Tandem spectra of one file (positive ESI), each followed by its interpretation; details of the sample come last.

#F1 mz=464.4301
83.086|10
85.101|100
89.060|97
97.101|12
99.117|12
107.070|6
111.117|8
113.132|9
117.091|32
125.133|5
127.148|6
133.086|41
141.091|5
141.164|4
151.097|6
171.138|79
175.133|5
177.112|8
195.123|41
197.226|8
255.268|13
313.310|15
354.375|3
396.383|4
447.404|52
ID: C26H58NO5+; most likely C26H54O5 as [M+NH4]+. No structure assigned. Estimated probability 0.93. Observed at 6.3 min.
Possible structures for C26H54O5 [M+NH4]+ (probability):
CCCCCCCCCCCCCCOCC(C)OCC(C)OCC(C)OCC(C)O (in silico) (19%)
not listed (81%)
Peak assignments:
83.086 C6H11+
85.101 C6H13+
97.101 C7H13+
99.117 C7H15+
107.070 C4H11O3+
111.117 C8H15+
113.132 C8H17+
117.091 C6H13O2+
125.133 C9H17+
127.148 C9H19+
141.091 C8H13O2+
151.097 C6H15O4+
171.138 C10H19O2+
175.133 C9H19O3+
195.123 C8H19O5+
197.226 C14H29+
255.268 C17H35O+
447.404 C26H55O5+ loss of NH3

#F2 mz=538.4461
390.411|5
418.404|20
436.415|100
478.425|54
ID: The ion is C32H60NO5+. Estimated probability 0.99. Observed at 6.6 min.
Peak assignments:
390.411 C27H52N+
418.404 C28H52NO+
436.415 C28H54NO2+
478.425 C30H56NO3+ loss of C2H4O2

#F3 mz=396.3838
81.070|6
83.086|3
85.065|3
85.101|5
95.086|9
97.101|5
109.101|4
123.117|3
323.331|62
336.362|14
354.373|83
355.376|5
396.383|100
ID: C25H50NO2+; most likely C25H49NO2 as [M+H]+. No structure assigned. Estimated probability 0.77. Observed at 6.5 min.
Peak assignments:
81.070 C6H9+
85.101 C6H13+
95.086 C7H11+
97.101 C7H13+
109.101 C8H13+
323.331 C22H43O+ loss of C3H7NO
336.362 C23H46N+ loss of C2H4O2
354.373 C23H48NO+ loss of C2H2O
396.383 precursor

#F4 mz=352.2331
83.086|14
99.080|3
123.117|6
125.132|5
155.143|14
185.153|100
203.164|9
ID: C16H34NO7+; most likely C16H30O7 as [M+NH4]+. No structure assigned. Estimated probability 0.98. Observed at 5.9 min.
Peak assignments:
83.086 C6H11+
123.117 C9H15+
125.132 C9H17+
155.143 C10H19O+
185.153 C11H21O2+
203.164 C11H23O3+

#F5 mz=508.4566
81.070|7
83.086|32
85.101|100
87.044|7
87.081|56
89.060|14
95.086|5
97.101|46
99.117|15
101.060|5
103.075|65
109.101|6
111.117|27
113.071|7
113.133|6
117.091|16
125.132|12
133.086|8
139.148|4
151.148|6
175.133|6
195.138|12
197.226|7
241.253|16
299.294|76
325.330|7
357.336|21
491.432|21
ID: C28H62NO6+; most likely C28H58O6 as [M+NH4]+. No structure assigned. Estimated probability 0.93. Observed at 6.1 min.
Peak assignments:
81.070 C6H9+
83.086 C6H11+
85.101 C6H13+
87.044 C4H7O2+
87.081 C5H11O+
95.086 C7H11+
97.101 C7H13+
99.117 C7H15+
101.060 C5H9O2+
103.075 C5H11O2+
109.101 C8H13+
111.117 C8H15+
113.133 C8H17+
117.091 C6H13O2+
125.132 C9H17+
139.148 C10H19+
151.148 C11H19+
175.133 C9H19O3+
195.138 C12H19O2+
197.226 C14H29+
241.253 C16H33O+
491.432 C28H59O6+ loss of NH3

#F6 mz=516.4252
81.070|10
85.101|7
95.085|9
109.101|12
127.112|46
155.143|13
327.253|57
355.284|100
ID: C29H58NO6+; most likely C29H54O6 as [M+NH4]+. No structure assigned. Likely class: Glycerolipids. Estimated probability 0.97. Observed at 6.9 min.
Peak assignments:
81.070 C6H9+
85.101 C6H13+
95.085 C7H11+
109.101 C8H13+
127.112 C8H15O+
155.143 C10H19O+
327.253 C19H35O4+
355.284 C21H39O4+

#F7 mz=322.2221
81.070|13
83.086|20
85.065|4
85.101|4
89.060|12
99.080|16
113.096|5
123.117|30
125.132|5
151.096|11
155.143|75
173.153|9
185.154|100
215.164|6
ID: C15H32NO6+; most likely C15H28O6 as [M+NH4]+. No structure assigned. Estimated probability 0.98. Observed at 5.9 min.
Possible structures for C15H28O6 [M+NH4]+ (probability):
9-(acetyloxymethoxy)nonoxymethyl acetate, CC(=O)OCOCCCCCCCCCOCOC(C)=O (16%)
not listed (84%)
Peak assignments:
81.070 C6H9+
83.086 C6H11+
85.101 C6H13+
89.060 C4H9O2+
99.080 C6H11O+
113.096 C7H13O+
123.117 C9H15+
125.132 C9H17+
151.096 C6H15O4+
155.143 C10H19O+
173.153 C10H21O2+
185.154 C11H21O2+
215.164 C12H23O3+

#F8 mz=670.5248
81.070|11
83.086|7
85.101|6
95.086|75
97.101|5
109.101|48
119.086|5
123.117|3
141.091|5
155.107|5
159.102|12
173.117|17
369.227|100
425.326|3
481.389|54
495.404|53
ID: C38H72NO8+; most likely C38H68O8 as [M+NH4]+. No structure assigned. Estimated probability 0.99. Observed at 6.6 min.
Peak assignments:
81.070 C6H9+
83.086 C6H11+
85.101 C6H13+
95.086 C7H11+
97.101 C7H13+
109.101 C8H13+
119.086 C9H11+
141.091 C8H13O2+
155.107 C9H15O2+
159.102 C8H15O3+
173.117 C9H17O3+
369.227 C20H33O6+
481.389 C29H53O5+
495.404 C30H55O5+

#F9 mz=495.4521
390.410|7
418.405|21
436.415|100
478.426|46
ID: Best ion formula, uncertain: C30H59N2O3+. Estimated probability 0.74. Observed at 6.9 min.
Peak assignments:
390.410 C27H52N+
418.405 C28H52NO+ loss of C2H7NO2
436.415 C28H54NO2+ loss of C2H5NO
478.426 C30H56NO3+ loss of NH3

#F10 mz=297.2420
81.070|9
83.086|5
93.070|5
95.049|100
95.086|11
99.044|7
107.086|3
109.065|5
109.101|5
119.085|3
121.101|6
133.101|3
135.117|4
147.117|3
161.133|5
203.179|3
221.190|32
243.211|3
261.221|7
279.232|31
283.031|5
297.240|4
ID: The ion is C18H33O3+. Estimated probability 0.98. Observed at 6.0 min.
Peak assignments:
81.070 C6H9+
83.086 C6H11+
93.070 C7H9+
95.049 C6H7O+
95.086 C7H11+
99.044 C5H7O2+
109.065 C7H9O+
109.101 C8H13+
121.101 C9H13+
161.133 C12H17+
221.190 C15H25O+ loss of C3H8O2
261.221 C18H29O+ loss of 2 H2O
279.232 C18H31O2+ loss of H2O
297.240 precursor

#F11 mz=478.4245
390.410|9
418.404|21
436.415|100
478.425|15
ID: Best ion formula, uncertain: C30H56NO3+. Estimated probability 0.66. May be an in-source fragment of F9. Observed at 6.9 min.
Peak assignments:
390.410 C27H52N+ loss of C3H4O3
418.404 C28H52NO+ loss of C2H4O2
436.415 C28H54NO2+ loss of C2H2O
478.425 precursor

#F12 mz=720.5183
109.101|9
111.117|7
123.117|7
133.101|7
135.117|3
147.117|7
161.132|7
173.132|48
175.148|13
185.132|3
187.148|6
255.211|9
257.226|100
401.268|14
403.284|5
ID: C45H70NO6+; most likely C45H66O6 as [M+NH4]+. No structure assigned. Estimated probability 0.94. Observed at 6.9 min.
Peak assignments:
109.101 C8H13+
111.117 C8H15+
123.117 C9H15+
147.117 C11H15+
161.132 C12H17+
173.132 C13H17+
175.148 C13H19+
187.148 C14H19+
255.211 C19H27+
257.226 C19H29+
401.268 C25H37O4+
403.284 C25H39O4+

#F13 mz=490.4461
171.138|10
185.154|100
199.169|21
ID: Best formula C28H56O5 as [M+NH4]+; not identified further. Observed at 7.2 min.
Peak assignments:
171.138 C10H19O2+
185.154 C11H21O2+
199.169 C12H23O2+

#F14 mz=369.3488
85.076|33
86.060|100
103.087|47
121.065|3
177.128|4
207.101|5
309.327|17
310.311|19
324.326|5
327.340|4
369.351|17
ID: C22H45N2O2+; most likely C22H44N2O2 as [M+H]+. No structure assigned. Estimated probability 0.97. Observed at 5.8 min.
Possible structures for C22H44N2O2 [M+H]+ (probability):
CCCCCCCCCCCCCCCCCC(=O)NCCNC(C)=O (in silico) (17%)
not listed (83%)
Peak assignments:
85.076 C4H9N2+
86.060 C4H8NO+
103.087 C4H11N2O+
309.327 C20H41N2+ loss of C2H4O2
310.311 C20H40NO+ loss of C2H5NO
324.326 C21H42NO+ loss of CH3NO
369.351 precursor

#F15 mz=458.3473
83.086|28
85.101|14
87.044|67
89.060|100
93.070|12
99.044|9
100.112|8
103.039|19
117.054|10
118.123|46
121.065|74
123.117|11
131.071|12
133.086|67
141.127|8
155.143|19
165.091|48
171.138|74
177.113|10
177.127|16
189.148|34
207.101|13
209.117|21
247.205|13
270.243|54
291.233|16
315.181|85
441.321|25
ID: Best ion formula, uncertain: C25H48NO6+. Likely class: Phenol ethers. Estimated probability 0.86. Observed at 6.2 min.
Peak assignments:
83.086 C6H11+
85.101 C6H13+
87.044 C4H7O2+
93.070 C7H9+
99.044 C5H7O2+
103.039 C4H7O3+
117.054 C5H9O3+
121.065 C8H9O+
123.117 C9H15+
131.071 C6H11O3+
141.127 C9H17O+
155.143 C10H19O+
165.091 C10H13O2+
171.138 C10H19O2+
177.127 C12H17O+
189.148 C10H21O3+
207.101 C12H15O3+
209.117 C12H17O3+
247.205 C17H27O+
270.243 C16H32NO2+
315.181 C16H27O6+
441.321 C25H45O6+ loss of NH3

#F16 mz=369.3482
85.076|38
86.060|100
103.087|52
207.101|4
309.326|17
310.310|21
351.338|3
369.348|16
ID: C22H45N2O2+; most likely C22H44N2O2 as [M+H]+. No structure assigned. Estimated probability 0.98. Observed at 6.7 min.
Possible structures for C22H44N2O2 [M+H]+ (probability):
CCCCCCCCCCCCCCCCCC(=O)NCCNC(C)=O (in silico) (17%)
not listed (83%)
Peak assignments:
85.076 C4H9N2+
86.060 C4H8NO+
103.087 C4H11N2O+
309.326 C20H41N2+ loss of C2H4O2
310.310 C20H40NO+ loss of C2H5NO
369.348 precursor

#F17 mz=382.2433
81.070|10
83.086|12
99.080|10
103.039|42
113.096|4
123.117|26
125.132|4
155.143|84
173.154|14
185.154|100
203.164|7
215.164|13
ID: C17H36NO8+; most likely C17H32O8 as [M+NH4]+. No structure assigned. Estimated probability 0.96. Observed at 5.9 min.
Peak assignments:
81.070 C6H9+
83.086 C6H11+
99.080 C6H11O+
103.039 C4H7O3+
113.096 C7H13O+
123.117 C9H15+
125.132 C9H17+
155.143 C10H19O+
173.154 C10H21O2+
185.154 C11H21O2+
203.164 C11H23O3+
215.164 C12H23O3+

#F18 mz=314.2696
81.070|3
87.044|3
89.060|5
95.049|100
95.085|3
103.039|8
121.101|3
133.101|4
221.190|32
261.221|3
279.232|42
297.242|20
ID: The ion is C18H36NO3+. Estimated probability 1.00. Observed at 6.1 min.
Peak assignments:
95.049 C6H7O+
103.039 C4H7O3+
221.190 C15H25O+ loss of C3H11NO2
279.232 C18H31O2+ loss of H2O + NH3
297.242 C18H33O3+ loss of NH3

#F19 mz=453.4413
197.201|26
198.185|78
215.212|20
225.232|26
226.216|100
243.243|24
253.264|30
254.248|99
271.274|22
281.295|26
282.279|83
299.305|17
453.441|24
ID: C28H57N2O2+; most likely C28H56N2O2 as [M+H]+. No structure assigned. Estimated probability 0.99. Observed at 7.1 min.
Possible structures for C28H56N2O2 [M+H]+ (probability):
CCCCCCCCCCCCCC(=O)NCCNC(=O)CCCCCCCCCCC (in silico) (18%)
N-[4-(dodecanoylamino)butyl]dodecanamide, CCCCCCCCCCCC(=O)NCCCCNC(=O)CCCCCCCCCCC (3%)
not listed (79%)
Peak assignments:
197.201 C12H25N2+
198.185 C12H24NO+
215.212 C12H27N2O+
225.232 C14H29N2+
226.216 C14H28NO+
243.243 C14H31N2O+
253.264 C16H33N2+
254.248 C16H32NO+
271.274 C16H35N2O+
281.295 C18H37N2+
282.279 C18H36NO+
299.305 C18H39N2O+
453.441 precursor

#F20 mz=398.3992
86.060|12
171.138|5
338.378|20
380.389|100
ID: C25H52NO2+; most likely C25H51NO2 as [M+H]+. No structure assigned. Estimated probability 0.79. Observed at 7.1 min.
Possible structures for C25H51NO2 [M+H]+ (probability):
N-(3-hydroxypropyl)docosanamide, CCCCCCCCCCCCCCCCCCCCCC(=O)NCCCO (18%)
N-(2-hydroxypropyl)docosanamide, CCCCCCCCCCCCCCCCCCCCCC(=O)NCC(C)O (8%)
not listed (74%)
Peak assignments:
86.060 C4H8NO+
171.138 C10H19O2+
338.378 C23H48N+ loss of C2H4O2
380.389 C25H50NO+ loss of H2O

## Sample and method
MS platform: Q Exactive
Run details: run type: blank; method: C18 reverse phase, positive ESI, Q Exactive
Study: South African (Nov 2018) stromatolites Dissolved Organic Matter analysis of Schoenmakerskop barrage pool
